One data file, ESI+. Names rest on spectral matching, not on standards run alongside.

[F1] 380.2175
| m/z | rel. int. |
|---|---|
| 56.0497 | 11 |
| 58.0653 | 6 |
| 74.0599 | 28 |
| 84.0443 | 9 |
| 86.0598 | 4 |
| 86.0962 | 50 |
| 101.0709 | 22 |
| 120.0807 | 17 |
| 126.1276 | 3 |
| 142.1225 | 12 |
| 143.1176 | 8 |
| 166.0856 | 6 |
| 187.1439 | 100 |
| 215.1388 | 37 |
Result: Ion C19H30N3O5+, likely [M+H]+ of C19H29N3O5; structure open. Likely class: Polypeptides. (p = 0.98). Retention 4.3 min.
Chance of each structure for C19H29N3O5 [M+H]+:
- Thr-Ile-Phe, CCC(C)C(NC(=O)C(N)C(C)O)C(=O)NC(Cc1ccccc1)C(=O)O 0.44
- Thr-Leu-Phe, CC(C)CC(NC(=O)C(N)C(C)O)C(=O)NC(Cc1ccccc1)C(=O)O 0.07
- none of these 0.49
Peaks:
- m/z 215.1388 C10H19N2O3+
- m/z 187.1439 C9H19N2O2+
- m/z 166.0856 C9H12NO2+
- m/z 143.1176 C7H15N2O+
- m/z 142.1225 C8H16NO+
- m/z 120.0807 C8H10N+
- m/z 101.0709 C4H9N2O+
- m/z 86.0962 C5H12N+
- m/z 84.0443 C4H6NO+
- m/z 74.0599 C3H8NO+
- m/z 58.0653 C3H8N+
- m/z 56.0497 C3H6N+

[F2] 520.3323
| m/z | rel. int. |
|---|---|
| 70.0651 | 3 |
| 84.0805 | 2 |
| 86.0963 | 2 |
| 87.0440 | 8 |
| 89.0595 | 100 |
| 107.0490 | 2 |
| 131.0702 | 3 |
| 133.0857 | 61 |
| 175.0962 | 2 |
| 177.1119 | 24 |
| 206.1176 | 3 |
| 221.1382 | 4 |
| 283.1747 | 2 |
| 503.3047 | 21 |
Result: [M+NH4]+ of undecaethylene glycol (C22H46O12); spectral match. OCCOCCOCCOCCOCCOCCOCCOCCOCCOCCOCCO. Belongs to Organooxygen compounds. Retention 4.3 min.
Peaks:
- m/z 503.3047 C22H47O12+
- m/z 221.1382 C10H21O5+ (*CCOCCOCCOCCOCCO)
- m/z 177.1119 C8H17O4+ (*CCOCCOCCOCCO)
- m/z 175.0962 C8H15O4+
- m/z 133.0857 C6H13O3+ (*CCOCCOCCO)
- m/z 131.0702 C6H11O3+
- m/z 89.0595 C4H9O2+ (*CCOCCO)
- m/z 87.0440 C4H7O2+

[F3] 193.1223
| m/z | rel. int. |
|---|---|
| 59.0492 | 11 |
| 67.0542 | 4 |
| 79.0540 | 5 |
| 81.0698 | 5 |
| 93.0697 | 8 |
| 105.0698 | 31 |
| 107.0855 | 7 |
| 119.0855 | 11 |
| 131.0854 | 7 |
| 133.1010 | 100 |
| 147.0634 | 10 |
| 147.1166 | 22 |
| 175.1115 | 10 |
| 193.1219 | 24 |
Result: Ion formula C12H17O2+; adduct and structure open. (p = 1.00). Retention 4.2 min.
Peaks:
- m/z 193.1219 C12H17O2+ precursor
- m/z 175.1115 C12H15O+
- m/z 147.1166 C11H15+
- m/z 133.1010 C10H13+
- m/z 131.0854 C10H11+
- m/z 119.0855 C9H11+
- m/z 107.0855 C8H11+
- m/z 105.0698 C8H9+
- m/z 93.0697 C7H9+
- m/z 81.0698 C6H9+
- m/z 79.0540 C6H7+
- m/z 67.0542 C5H7+
- m/z 59.0492 C3H7O+

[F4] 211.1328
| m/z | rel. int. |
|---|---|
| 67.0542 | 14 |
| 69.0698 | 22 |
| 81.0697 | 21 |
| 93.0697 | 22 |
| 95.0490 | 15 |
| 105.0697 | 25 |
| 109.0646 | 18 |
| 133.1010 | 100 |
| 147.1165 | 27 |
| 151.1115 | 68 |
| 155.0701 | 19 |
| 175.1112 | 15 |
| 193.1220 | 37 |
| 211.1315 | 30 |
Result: [M+H]+, C12H18O3, CCC=CCC1C(=O)CCC1CC(=O)O, Jasmonic acid [level 2]. Compound class: Lipids and lipid-like molecules > Fatty Acyls. Retention 4.3 min.
Peaks:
- m/z 211.1315 C12H19O3+ precursor
- m/z 193.1220 C12H17O2+
- m/z 175.1112 C12H15O+
- m/z 155.0701 C8H11O3+ (*CC1C(=O)CCC1CC(=O)O)
- m/z 151.1115 C10H15O+ (*C1CCC(=O)C1CC=CCC)
- m/z 147.1165 C11H15+
- m/z 133.1010 C10H13+
- m/z 109.0646 C7H9O+
- m/z 105.0697 C8H9+
- m/z 95.0490 C6H7O+
- m/z 93.0697 C7H9+
- m/z 81.0697 C6H9+
- m/z 69.0698 C5H9+ (*CC=CCC)
- m/z 67.0542 C5H7+

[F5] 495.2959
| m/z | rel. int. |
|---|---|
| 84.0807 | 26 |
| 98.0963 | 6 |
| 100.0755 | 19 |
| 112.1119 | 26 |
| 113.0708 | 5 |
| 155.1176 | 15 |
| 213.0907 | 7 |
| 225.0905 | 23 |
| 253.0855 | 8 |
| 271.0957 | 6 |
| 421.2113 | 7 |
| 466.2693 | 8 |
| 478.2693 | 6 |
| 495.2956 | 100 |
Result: Ion C28H39N4O4+, likely [M+H]+ of C28H38N4O4; structure open. Likely class: Macrolactams. (p = 0.97). Retention 4.3 min.
Chance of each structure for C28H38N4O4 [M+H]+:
- O=C1CC2NCCCNCCCCN(CCCN1)C(=O)CCc1ccc(O)c(c1)Oc1ccc2cc1 (in silico) 0.17
- O=C1CC2NCCCNCCCCN(CCCN1)C(=O)C(Cc1ccc(O)cc1)c1cc2ccc1O (in silico) 0.03
- none of these 0.80
Peaks:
- m/z 495.2956 C28H39N4O4+ precursor
- m/z 478.2693 C28H36N3O4+
- m/z 466.2693 C27H36N3O4+
- m/z 421.2113 C25H29N2O4+
- m/z 271.0957 C16H15O4+
- m/z 253.0855 C16H13O3+
- m/z 225.0905 C15H13O2+
- m/z 213.0907 C14H13O2+
- m/z 155.1176 C8H15N2O+
- m/z 113.0708 C5H9N2O+
- m/z 112.1119 C7H14N+
- m/z 100.0755 C5H10NO+
- m/z 98.0963 C6H12N+
- m/z 84.0807 C5H10N+

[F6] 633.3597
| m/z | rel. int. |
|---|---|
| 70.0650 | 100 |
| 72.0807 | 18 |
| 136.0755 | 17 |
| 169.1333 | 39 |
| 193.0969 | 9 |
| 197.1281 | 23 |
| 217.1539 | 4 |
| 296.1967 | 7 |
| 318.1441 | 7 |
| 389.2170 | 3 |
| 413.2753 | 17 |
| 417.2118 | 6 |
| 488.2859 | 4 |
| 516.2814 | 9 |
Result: Ion C31H49N6O8+, likely [M+H]+ of C31H48N6O8; structure open. Likely class: Polypeptides. (p = 0.95). Retention 4.3 min.
Chance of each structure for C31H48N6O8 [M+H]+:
- CC(C)C(NC(=O)C(NC(=O)C(NC(=O)C1CCCN1C(=O)C(Cc1ccc(O)cc1)NC(=O)CN)C(C)C)C(C)C)C(=O)O (in silico) 0.22
- none of these 0.78
Peaks:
- m/z 516.2814 C26H38N5O6+
- m/z 488.2859 C25H38N5O5+
- m/z 417.2118 C21H29N4O5+
- m/z 413.2753 C20H37N4O5+
- m/z 318.1441 C16H20N3O4+
- m/z 296.1967 C15H26N3O3+
- m/z 197.1281 C10H17N2O2+
- m/z 193.0969 C10H13N2O2+
- m/z 169.1333 C9H17N2O+
- m/z 136.0755 C8H10NO+
- m/z 72.0807 C4H10N+
- m/z 70.0650 C4H8N+

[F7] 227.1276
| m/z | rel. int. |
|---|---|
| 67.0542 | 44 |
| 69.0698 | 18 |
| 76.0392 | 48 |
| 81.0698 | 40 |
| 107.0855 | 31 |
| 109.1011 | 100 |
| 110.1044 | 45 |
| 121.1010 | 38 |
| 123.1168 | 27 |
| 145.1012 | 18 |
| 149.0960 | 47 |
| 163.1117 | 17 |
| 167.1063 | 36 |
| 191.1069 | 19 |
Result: Ion formula C12H19O4+; adduct and structure open. (p = 1.00). Retention 4.3 min.
Peaks:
- m/z 191.1069 C12H15O2+
- m/z 167.1063 C10H15O2+
- m/z 163.1117 C11H15O+
- m/z 149.0960 C10H13O+
- m/z 145.1012 C11H13+
- m/z 123.1168 C9H15+
- m/z 121.1010 C9H13+
- m/z 109.1011 C8H13+
- m/z 107.0855 C8H11+
- m/z 81.0698 C6H9+
- m/z 69.0698 C5H9+
- m/z 67.0542 C5H7+

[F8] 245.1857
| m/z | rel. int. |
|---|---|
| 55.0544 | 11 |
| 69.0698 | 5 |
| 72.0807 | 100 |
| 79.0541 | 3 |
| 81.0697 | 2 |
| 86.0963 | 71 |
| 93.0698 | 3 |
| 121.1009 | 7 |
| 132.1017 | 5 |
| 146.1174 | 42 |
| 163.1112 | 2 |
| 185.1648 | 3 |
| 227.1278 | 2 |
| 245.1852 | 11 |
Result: Ion C12H25N2O3+, likely [M+H]+ of C12H24N2O3; structure open. Likely class: Carboxylic acids and derivatives. (p = 0.98). Retention 4.2 min.
Peaks:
- m/z 245.1852 C12H25N2O3+ precursor
- m/z 146.1174 C7H16NO2+
- m/z 132.1017 C6H14NO2+
- m/z 121.1009 C9H13+
- m/z 86.0963 C5H12N+
- m/z 72.0807 C4H10N+
- m/z 69.0698 C5H9+
- m/z 55.0544 C4H7+

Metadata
Sample origin: Mus musculus
Instrument: Q Exactive
Extract: 70% methanol
Material: feces
Genotype: wild type
Study: BAAT knockout mouse metabolome
